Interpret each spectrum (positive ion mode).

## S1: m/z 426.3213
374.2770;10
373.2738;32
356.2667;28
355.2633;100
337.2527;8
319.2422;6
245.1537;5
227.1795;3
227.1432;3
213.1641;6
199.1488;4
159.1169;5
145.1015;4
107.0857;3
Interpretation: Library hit: cholic acid; C24H40O5; [M+NH4]+; C(=O)(O)CCC(C)C1CCC2C3C(O)CC4CC(O)CCC4(C)C3CC(O)C12C. No standard was run, so an isomer is possible. Elutes at 4.3 min.
Fragment ions: 373.2738 = C24H37O3+ (2 H2O + NH3 lost); 355.2633 = C24H35O2+ (H9NO3 lost); 337.2527 = C24H33O+ (H11NO4 lost); 227.1795 = C17H23+; 227.1432 = C16H19O+; 213.1641 = C16H21+; 199.1488 = C15H19+; 159.1169 = C12H15+; 145.1015 = C11H13+; 107.0857 = C8H11+

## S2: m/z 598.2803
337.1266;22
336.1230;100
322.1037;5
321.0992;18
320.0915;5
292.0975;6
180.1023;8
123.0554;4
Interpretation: Unknown. Elutes at 4.3 min.

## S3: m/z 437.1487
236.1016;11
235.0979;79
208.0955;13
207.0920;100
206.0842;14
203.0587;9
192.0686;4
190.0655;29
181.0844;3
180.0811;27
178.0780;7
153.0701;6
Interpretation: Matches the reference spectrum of Losartan carboxylic acid. Formula C22H21ClN6O2, ion [M+H]+, structure c1cccc(-c2nn[nH]n2)c1-c1ccc(Cn2c(CCCC)nc(Cl)c2C(=O)O)cc1. Class: Benzene and substituted derivatives. Elutes at 4.3 min.
Fragment ions: 235.0979 = C14H11N4+; 207.0920 = C14H11N2+; 206.0842 = C14H10N2+•; 203.0587 = C8H12ClN2O2+; 190.0655 = C14H8N+; 180.0811 = C13H10N+; 153.0701 = C12H9+

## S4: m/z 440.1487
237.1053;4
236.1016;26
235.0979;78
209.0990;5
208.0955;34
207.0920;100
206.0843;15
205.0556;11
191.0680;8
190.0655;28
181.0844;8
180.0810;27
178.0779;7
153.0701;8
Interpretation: Not annotated. Elutes at 4.3 min.

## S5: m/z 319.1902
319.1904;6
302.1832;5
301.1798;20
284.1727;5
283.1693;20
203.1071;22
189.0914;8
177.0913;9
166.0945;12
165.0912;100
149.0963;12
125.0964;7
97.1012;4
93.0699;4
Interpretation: The ion is C19H27O4+. (p = 1.00). Elutes at 4.3 min.
Fragment ions: 319.1904 = precursor; 301.1798 = C19H25O3+ (H2O lost); 283.1693 = C19H23O2+ (2 H2O lost); 203.1071 = C13H15O2+; 189.0914 = C12H13O2+; 177.0913 = C11H13O2+; 165.0912 = C10H13O2+; 149.0963 = C10H13O+; 125.0964 = C8H13O+; 97.1012 = C7H13+; 93.0699 = C7H9+

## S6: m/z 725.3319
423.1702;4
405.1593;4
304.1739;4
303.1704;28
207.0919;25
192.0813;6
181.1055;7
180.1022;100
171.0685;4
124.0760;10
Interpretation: Unknown. Elutes at 4.3 min.

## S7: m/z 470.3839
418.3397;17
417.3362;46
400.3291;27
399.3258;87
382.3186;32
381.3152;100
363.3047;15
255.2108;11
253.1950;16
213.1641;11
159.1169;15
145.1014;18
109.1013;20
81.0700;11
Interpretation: Likely formula C27H48O5 ([M+NH4]+, ion C27H52NO5+). Class: Steroids and steroid derivatives. (p = 0.99). Elutes at 4.3 min.
Candidates for C27H48O5 [M+NH4]+, with the chance of each: 0.14 5beta-Bufol, CC(CCCC(C)(O)CO)C1CCC2C3C(O)CC4CC(O)CCC4(C)C3CC(O)C12C; 0.08 5b-Cholestane-3a,7a,12a,24,25-pentol, CC(CCC(O)C(C)(C)O)C1CCC2C3C(O)CC4CC(O)CCC4(C)C3CC(O)C12C; 0.05 5b-Cholestane-3a,7a,12a,23R,25-pentol, CC(CC(O)CC(C)(C)O)C1CCC2C3C(O)CC4CC(O)CCC4(C)C3CC(O)C12C; 0.04 5beta-cholestane-3alpha,7alpha,12alpha,24,26-pentol, CC(CO)C(O)CCC(C)C1CCC2C3C(O)CC4CC(O)CCC4(C)C3CC(O)C12C; 0.69 none of these
Fragment ions: 417.3362 = C27H45O3+ (2 H2O + NH3 lost); 399.3258 = C27H43O2+ (H9NO3 lost); 381.3152 = C27H41O+ (H11NO4 lost); 255.2108 = C19H27+; 253.1950 = C19H25+; 213.1641 = C16H21+; 159.1169 = C12H15+; 145.1014 = C11H13+; 109.1013 = C8H13+; 81.0700 = C6H9+

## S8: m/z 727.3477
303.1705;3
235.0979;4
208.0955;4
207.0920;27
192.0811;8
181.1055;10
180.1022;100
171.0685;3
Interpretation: Not annotated. Elutes at 4.3 min.

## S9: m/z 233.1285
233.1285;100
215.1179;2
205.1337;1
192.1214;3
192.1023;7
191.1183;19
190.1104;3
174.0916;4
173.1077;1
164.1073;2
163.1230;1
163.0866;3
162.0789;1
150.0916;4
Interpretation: The ion is C13H17N2O2+. (p = 1.00). Elutes at 4.4 min.
Fragment ions: 233.1285 = precursor; 215.1179 = C13H15N2O+ (H2O lost); 205.1337 = C12H17N2O+ (CO lost); 192.1023 = C11H14NO2+ (C2H3N lost); 191.1183 = C11H15N2O+ (C2H2O lost); 190.1104 = C11H14N2O+•; 174.0916 = C11H12NO+ (C2H5NO lost); 173.1077 = C11H13N2+ (C2H4O2 lost); 164.1073 = C10H14NO+ (C3H3NO lost); 163.1230 = C10H15N2+ (C3H2O2 lost); 163.0866 = C9H11N2O+ (C4H6O lost); 150.0916 = C9H12NO+ (C4H5NO lost)

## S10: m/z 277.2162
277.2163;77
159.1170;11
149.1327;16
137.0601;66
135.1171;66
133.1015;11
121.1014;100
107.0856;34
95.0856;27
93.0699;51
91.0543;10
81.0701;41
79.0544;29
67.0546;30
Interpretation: The ion is C18H29O2+. Class: Fatty Acyls. (p = 1.00). Elutes at 4.4 min.
Fragment ions: 277.2163 = precursor; 159.1170 = C12H15+; 149.1327 = C11H17+; 137.0601 = C8H9O2+; 135.1171 = C10H15+; 133.1015 = C10H13+; 121.1014 = C9H13+; 107.0856 = C8H11+; 95.0856 = C7H11+; 93.0699 = C7H9+; 91.0543 = C7H7+; 81.0701 = C6H9+; 79.0544 = C6H7+; 67.0546 = C5H7+

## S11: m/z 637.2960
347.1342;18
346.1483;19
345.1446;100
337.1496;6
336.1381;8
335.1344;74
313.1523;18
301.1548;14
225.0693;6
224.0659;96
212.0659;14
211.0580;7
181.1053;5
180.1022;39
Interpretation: Not annotated. Elutes at 4.4 min.

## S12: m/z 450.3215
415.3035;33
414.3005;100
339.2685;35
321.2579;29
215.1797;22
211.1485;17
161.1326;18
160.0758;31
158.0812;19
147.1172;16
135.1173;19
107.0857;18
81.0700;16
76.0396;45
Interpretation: Level 2: Glycoursodeoxycholic acid | C26H43NO5 | [M+H]+ | C1CC2(C)C(CC1O)CC(O)C1C2CCC2(C)C(C(C)CCC(=O)NCC(=O)O)CCC12 Could also be glycodeoxycholic acid (CC(CCC(=O)NCC(=O)O)C1CCC2C3CCC4CC(O)CCC4(C)C3CC(O)C12C). (Steroids and steroid derivatives). Elutes at 4.4 min.
Fragment ions: 414.3005 = C26H40NO3+ (2 H2O lost); 339.2685 = C24H35O+; 321.2579 = C24H33+; 215.1797 = C16H23+; 211.1485 = C16H19+; 161.1326 = C12H17+; 158.0812 = C7H12NO3+; 147.1172 = C11H15+; 135.1173 = C10H15+; 107.0857 = C8H11+; 81.0700 = C6H9+; 76.0396 = C2H6NO2+

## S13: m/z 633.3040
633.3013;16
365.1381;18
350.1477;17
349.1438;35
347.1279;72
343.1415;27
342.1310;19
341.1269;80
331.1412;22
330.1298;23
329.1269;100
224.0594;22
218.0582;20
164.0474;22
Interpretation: Unassigned. Elutes at 4.4 min.

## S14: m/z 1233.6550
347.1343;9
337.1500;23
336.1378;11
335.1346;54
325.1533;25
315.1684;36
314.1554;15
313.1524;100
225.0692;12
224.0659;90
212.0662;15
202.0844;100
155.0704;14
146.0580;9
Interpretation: No confident match or formula. Elutes at 4.5 min.

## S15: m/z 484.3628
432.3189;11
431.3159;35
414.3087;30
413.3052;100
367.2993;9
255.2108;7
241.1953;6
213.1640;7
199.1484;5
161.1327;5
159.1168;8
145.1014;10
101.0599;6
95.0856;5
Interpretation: Likely formula C27H46O6 ([M+NH4]+, ion C27H50NO6+). Class: Steroids and steroid derivatives. (p = 0.98). Elutes at 4.5 min.
Candidates for C27H46O6 [M+NH4]+, with the chance of each: 0.13 CC(CCC(O)C(C)C(=O)O)C1CCC2C3C(O)CC4CC(O)CCC4(C)C3CC(O)C12C; 0.11 CC(CCCC(C)(O)C(=O)O)C1CCC2C3C(O)CC4CC(O)CCC4(C)C3CC(O)C12C; 0.03 CC(CCC(O)C(C)C(=O)O)C1C(O)CC2C3C(O)CC4CC(O)CCC4(C)C3CCC21C; 0.73 none of these
Fragment ions: 431.3159 = C27H43O4+ (2 H2O + NH3 lost); 413.3052 = C27H41O3+ (H9NO3 lost); 367.2993 = C26H39O+; 255.2108 = C19H27+; 241.1953 = C18H25+; 213.1640 = C16H21+; 199.1484 = C15H19+; 161.1327 = C12H17+; 159.1168 = C12H15+; 145.1014 = C11H13+; 101.0599 = C5H9O2+; 95.0856 = C7H11+

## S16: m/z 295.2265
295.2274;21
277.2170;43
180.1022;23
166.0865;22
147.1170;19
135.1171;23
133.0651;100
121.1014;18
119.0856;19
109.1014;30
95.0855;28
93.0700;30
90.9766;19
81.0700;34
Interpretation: The ion is C18H31O3+. (p = 1.00). Elutes at 4.5 min.
Fragment ions: 295.2274 = precursor; 277.2170 = C18H29O2+ (H2O lost); 147.1170 = C11H15+; 135.1171 = C10H15+; 133.0651 = C9H9O+; 121.1014 = C9H13+; 119.0856 = C9H11+; 109.1014 = C8H13+; 95.0855 = C7H11+; 93.0700 = C7H9+; 81.0700 = C6H9+

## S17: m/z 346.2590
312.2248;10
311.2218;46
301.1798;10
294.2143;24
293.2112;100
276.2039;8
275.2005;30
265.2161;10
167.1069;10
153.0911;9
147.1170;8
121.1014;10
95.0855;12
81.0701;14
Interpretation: Likely formula C18H32O5 ([M+NH4]+, ion C18H36NO5+). Class: Fatty Acyls. (p = 0.99). Elutes at 4.6 min.
Fragment ions: 311.2218 = C18H31O4+ (H2O + NH3 lost); 293.2112 = C18H29O3+ (2 H2O + NH3 lost); 275.2005 = C18H27O2+ (H9NO3 lost); 265.2161 = C17H29O2+ (CH7NO3 lost); 167.1069 = C10H15O2+; 153.0911 = C9H13O2+; 147.1170 = C11H15+; 121.1014 = C9H13+; 95.0855 = C7H11+; 81.0701 = C6H9+

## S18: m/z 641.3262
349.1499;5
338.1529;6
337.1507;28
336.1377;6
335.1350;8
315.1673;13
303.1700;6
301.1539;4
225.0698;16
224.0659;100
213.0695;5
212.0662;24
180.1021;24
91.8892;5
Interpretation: No annotation. Elutes at 4.6 min.

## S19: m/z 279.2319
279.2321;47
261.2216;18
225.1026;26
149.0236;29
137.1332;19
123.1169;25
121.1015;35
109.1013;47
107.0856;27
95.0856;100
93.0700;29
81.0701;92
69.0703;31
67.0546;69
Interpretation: The ion is C18H31O2+. (p = 1.00). Elutes at 4.6 min.
Fragment ions: 279.2321 = precursor; 261.2216 = C18H29O+ (H2O lost); 137.1332 = C10H17+; 123.1169 = C9H15+; 121.1015 = C9H13+; 109.1013 = C8H13+; 107.0856 = C8H11+; 95.0856 = C7H11+; 93.0700 = C7H9+; 81.0701 = C6H9+; 69.0703 = C5H9+; 67.0546 = C5H7+

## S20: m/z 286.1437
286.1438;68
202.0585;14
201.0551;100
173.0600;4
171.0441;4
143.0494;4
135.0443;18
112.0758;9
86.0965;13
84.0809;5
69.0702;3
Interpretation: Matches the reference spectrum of Piperine. Formula C17H19NO3, ion [M+H]+, structure O=C(C=CC=Cc1ccc2c(c1)OCO2)N1CCCCC1. Class: Alkaloids and derivatives. Elutes at 4.6 min.
Fragment ions: 286.1438 = precursor; 201.0551 = C12H9O3+ (C5H11N lost); 173.0600 = C11H9O2+; 171.0441 = C11H7O2+; 143.0494 = C10H7O+; 135.0443 = C8H7O2+; 112.0758 = C6H10NO+; 86.0965 = C5H12N+; 84.0809 = C5H10N+ tetrahydropyridinium (piperidine type); 69.0702 = C5H9+

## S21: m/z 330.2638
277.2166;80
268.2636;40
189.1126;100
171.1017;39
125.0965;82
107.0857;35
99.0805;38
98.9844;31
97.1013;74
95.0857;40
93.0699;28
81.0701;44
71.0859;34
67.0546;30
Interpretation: The ion is C18H36NO4+. Class: Fatty Acyls. (p = 1.00). Elutes at 4.6 min.
Fragment ions: 277.2166 = C18H29O2+ (2 H2O + NH3 lost); 268.2636 = C17H34NO+ (CH2O3 lost); 189.1126 = C9H17O4+; 171.1017 = C9H15O3+; 125.0965 = C8H13O+; 107.0857 = C8H11+; 99.0805 = C6H11O+; 97.1013 = C7H13+; 95.0857 = C7H11+; 93.0699 = C7H9+; 81.0701 = C6H9+; 71.0859 = C5H11+; 67.0546 = C5H7+

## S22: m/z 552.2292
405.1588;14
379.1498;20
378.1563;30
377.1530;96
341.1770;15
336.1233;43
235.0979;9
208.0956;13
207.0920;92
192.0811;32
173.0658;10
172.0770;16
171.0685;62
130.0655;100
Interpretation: Unknown. Elutes at 4.7 min.

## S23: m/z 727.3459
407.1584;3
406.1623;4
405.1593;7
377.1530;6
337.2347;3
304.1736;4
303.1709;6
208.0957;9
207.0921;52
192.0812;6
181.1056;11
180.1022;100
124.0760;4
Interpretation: No annotation. Elutes at 4.7 min.

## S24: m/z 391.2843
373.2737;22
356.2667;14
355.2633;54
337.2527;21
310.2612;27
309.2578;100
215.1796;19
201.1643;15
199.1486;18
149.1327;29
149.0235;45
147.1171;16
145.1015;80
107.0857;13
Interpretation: [M+H]+ of 12-Ketolithocholic acid (C24H38O4); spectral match. C12CCC3CC(O)CCC3(C)C1CC(=O)C1(C)C(C(C)CCC(=O)O)CCC21. Elutes at 4.7 min.
Fragment ions: 373.2737 = C24H37O3+ (H2O lost); 355.2633 = C24H35O2+ (2 H2O lost); 337.2527 = C24H33O+ (3 H2O lost); 309.2578 = C23H33+ (CH6O4 lost); 215.1796 = C16H23+; 201.1643 = C15H21+; 199.1486 = C15H19+; 149.1327 = C11H17+; 147.1171 = C11H15+; 145.1015 = C11H13+; 107.0857 = C8H11+

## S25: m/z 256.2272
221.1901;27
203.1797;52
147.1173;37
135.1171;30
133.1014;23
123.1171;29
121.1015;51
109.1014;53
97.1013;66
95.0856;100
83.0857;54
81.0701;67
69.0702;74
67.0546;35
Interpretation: The ion is C15H30NO2+. (p = 1.00). Elutes at 4.7 min.
Fragment ions: 221.1901 = C15H25O+ (H2O + NH3 lost); 203.1797 = C15H23+ (2 H2O + NH3 lost); 135.1171 = C10H15+; 133.1014 = C10H13+; 123.1171 = C9H15+; 121.1015 = C9H13+; 109.1014 = C8H13+; 97.1013 = C7H13+; 95.0856 = C7H11+; 83.0857 = C6H11+; 81.0701 = C6H9+; 69.0702 = C5H9+; 67.0546 = C5H7+

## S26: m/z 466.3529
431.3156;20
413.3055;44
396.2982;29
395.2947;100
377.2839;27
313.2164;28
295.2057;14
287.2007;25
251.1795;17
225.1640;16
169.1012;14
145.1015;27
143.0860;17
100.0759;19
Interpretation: Likely formula C27H44O5 ([M+NH4]+, ion C27H48NO5+). Class: Steroids and steroid derivatives. (p = 0.97). Elutes at 4.7 min.
Candidates for C27H44O5 [M+NH4]+, with the chance of each: 0.15 3alpha,12alpha-Dihydroxy-7-oxo-5beta-cholestan-26-oic acid, CC(CCCC(C)C1CCC2C3C(=O)CC4CC(O)CCC4(C)C3CC(O)C12C)C(=O)O; 0.04 CC1(C)CCC(C(C)(O)C2CCC3(O)C4=CCC5CC(O)C(O)CC5(C)C4CCC23C)O1; 0.81 none of these
Fragment ions: 431.3156 = C27H43O4+ (H2O + NH3 lost); 413.3055 = C27H41O3+ (2 H2O + NH3 lost); 395.2947 = C27H39O2+ (H9NO3 lost); 377.2839 = C27H37O+ (H11NO4 lost); 251.1795 = C19H23+; 225.1640 = C17H21+; 169.1012 = C13H13+; 145.1015 = C11H13+; 143.0860 = C11H11+

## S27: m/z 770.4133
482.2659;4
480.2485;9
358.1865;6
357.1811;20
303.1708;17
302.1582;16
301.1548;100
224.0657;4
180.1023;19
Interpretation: No annotation. Elutes at 4.7 min.

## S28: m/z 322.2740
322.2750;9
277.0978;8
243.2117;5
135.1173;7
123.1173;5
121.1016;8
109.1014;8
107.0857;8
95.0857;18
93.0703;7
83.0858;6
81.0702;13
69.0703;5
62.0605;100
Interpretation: Fragments are those of a N-acylethanolamine. Mass fits NAE 18:3, C20H35NO2, as [M+H]+. Elutes at 4.7 min.
Fragment ions: 322.2750 = precursor; 243.2117 = C18H27+ (C2H9NO2 lost); 135.1173 = C10H15+; 123.1173 = C9H15+; 121.1016 = C9H13+; 109.1014 = C8H13+; 107.0857 = C8H11+; 95.0857 = C7H11+; 93.0703 = C7H9+; 83.0858 = C6H11+; 81.0702 = C6H9+; 69.0703 = C5H9+; 62.0605 = C2H8NO+

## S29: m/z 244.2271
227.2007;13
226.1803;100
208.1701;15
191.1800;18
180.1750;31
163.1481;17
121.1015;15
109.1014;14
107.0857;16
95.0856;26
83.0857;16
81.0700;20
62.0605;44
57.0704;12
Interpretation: Level 3: NAE 12:0 | C14H29NO2 | [M+H]+. Branching and the place of the chain on the backbone are not determined. Elutes at 4.9 min.
Fragment ions: 227.2007 = C14H27O2+ (NH3 lost); 191.1800 = C14H23+ (2 H2O + NH3 lost); 180.1750 = C12H22N+ (C2H8O2 lost); 163.1481 = C12H19+ (C2H11NO2 lost); 121.1015 = C9H13+; 109.1014 = C8H13+; 107.0857 = C8H11+; 95.0856 = C7H11+; 83.0857 = C6H11+; 81.0700 = C6H9+; 62.0605 = C2H8NO+; 57.0704 = C4H9+

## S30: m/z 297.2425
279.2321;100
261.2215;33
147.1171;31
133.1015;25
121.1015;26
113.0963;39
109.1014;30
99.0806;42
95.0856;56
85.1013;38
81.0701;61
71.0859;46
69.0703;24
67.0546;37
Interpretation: The ion is C18H33O3+. (p = 1.00). Elutes at 4.9 min.
Fragment ions: 279.2321 = C18H31O2+ (H2O lost); 261.2215 = C18H29O+ (2 H2O lost); 147.1171 = C11H15+; 133.1015 = C10H13+; 121.1015 = C9H13+; 113.0963 = C7H13O+; 109.1014 = C8H13+; 99.0806 = C6H11O+; 95.0856 = C7H11+; 85.1013 = C6H13+; 81.0701 = C6H9+; 71.0859 = C5H11+; 69.0703 = C5H9+; 67.0546 = C5H7+

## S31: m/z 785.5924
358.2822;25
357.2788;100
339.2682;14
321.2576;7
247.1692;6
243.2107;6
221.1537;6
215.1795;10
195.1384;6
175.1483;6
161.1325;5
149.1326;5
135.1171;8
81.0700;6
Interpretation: The ion is C48H81O8+. Class: Steroids and steroid derivatives. (p = 1.00). Elutes at 4.9 min.
Candidates for C24H40O4 [2M+H]+, with the chance of each: 0.30 Deoxycholic acid, CC(CCC(=O)O)C1CCC2C3CCC4CC(O)CCC4(C)C3CC(O)C12C; 0.14 ChenoDeoxyCholic acid, CC(CCC(=O)O)C1CCC2C3C(O)CC4CC(O)CCC4(C)C3CCC12C; 0.07 Hyodeoxycholic acid, CC(CCC(=O)O)C1CCC2C3CC(O)C4CC(O)CCC4(C)C3CCC12C; 0.04 1beta,3alpha-Dihydroxy-5beta-cholan-24-oic Acid, CC(CCC(=O)O)C1CCC2C3CCC4CC(O)CC(O)C4(C)C3CCC12C; 0.04 CC(CCC(=O)O)C1CCC2C3CCC4CC(O)CCC4(C)C3C(O)CC12C; 0.41 none of these
Fragment ions: 357.2788 = C24H37O2+; 339.2682 = C24H35O+; 321.2576 = C24H33+; 247.1692 = C16H23O2+; 243.2107 = C18H27+; 221.1537 = C14H21O2+; 215.1795 = C16H23+; 195.1384 = C12H19O2+; 175.1483 = C13H19+; 161.1325 = C12H17+; 149.1326 = C11H17+; 135.1171 = C10H15+; 81.0700 = C6H9+

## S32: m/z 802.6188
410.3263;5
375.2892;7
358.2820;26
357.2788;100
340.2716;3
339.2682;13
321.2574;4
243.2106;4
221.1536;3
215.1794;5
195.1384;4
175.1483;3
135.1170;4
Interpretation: The ion is C48H84NO8+. Another ion of the same compound would help confirm this. (p = 0.98). Elutes at 4.9 min.
Fragment ions: 410.3263 = C24H44NO4+; 375.2892 = C24H39O3+; 357.2788 = C24H37O2+; 339.2682 = C24H35O+; 321.2574 = C24H33+; 215.1794 = C16H23+; 195.1384 = C12H19O2+

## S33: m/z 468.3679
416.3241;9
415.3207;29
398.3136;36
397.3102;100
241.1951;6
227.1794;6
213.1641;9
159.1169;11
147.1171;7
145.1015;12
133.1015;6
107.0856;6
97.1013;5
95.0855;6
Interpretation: [M+NH4]+ of trihydroxycholestanoic acid (C27H46O5); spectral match. CC(CCCC(C)C1CCC2C3C(O)CC4CC(O)CCC4(C)C3CC(O)C12C)C(=O)O. Elutes at 5.0 min.
Fragment ions: 415.3207 = C27H43O3+ (2 H2O + NH3 lost); 397.3102 = C27H41O2+ (H9NO3 lost); 241.1951 = C18H25+; 227.1794 = C17H23+; 213.1641 = C16H21+; 159.1169 = C12H15+; 147.1171 = C11H15+; 145.1015 = C11H13+; 133.1015 = C10H13+; 107.0856 = C8H11+; 97.1013 = C7H13+; 95.0855 = C7H11+
